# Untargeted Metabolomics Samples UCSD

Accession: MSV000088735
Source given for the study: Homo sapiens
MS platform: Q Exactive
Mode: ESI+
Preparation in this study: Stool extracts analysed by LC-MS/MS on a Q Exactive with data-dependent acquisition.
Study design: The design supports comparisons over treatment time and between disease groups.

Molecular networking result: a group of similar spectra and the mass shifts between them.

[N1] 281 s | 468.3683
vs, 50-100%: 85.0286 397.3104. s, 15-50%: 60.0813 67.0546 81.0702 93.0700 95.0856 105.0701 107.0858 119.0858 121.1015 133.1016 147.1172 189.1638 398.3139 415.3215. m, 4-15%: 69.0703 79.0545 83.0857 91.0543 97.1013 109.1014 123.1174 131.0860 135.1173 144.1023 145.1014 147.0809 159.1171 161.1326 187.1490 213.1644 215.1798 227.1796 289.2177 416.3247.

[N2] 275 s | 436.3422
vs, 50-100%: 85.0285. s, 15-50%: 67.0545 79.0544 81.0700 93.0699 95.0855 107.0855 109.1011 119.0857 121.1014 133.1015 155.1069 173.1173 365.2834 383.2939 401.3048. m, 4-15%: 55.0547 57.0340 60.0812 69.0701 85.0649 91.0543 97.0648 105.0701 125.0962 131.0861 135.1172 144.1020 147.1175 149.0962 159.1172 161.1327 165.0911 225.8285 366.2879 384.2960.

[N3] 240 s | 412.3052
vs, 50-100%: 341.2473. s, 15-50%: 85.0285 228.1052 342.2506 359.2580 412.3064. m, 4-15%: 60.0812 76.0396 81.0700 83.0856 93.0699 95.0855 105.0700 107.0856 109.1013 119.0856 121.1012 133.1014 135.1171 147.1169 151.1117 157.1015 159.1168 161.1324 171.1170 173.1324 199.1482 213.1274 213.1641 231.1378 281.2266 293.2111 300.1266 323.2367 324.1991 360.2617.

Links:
N1 vs N3: delta m/z 56.0631, +C4H8
N1 vs N2: delta m/z 32.0261, +CH4O

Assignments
N1: acylcarnitine; CAR 20:2;O; C27H49NO5; [M+H]+.
N3: Ion formula C23H42NO5+; adduct and structure open. Likely class: Steroids and steroid derivatives. (p = 1.00)
N2: Ion formula C26H46NO4+; adduct and structure open. (p = 0.99)
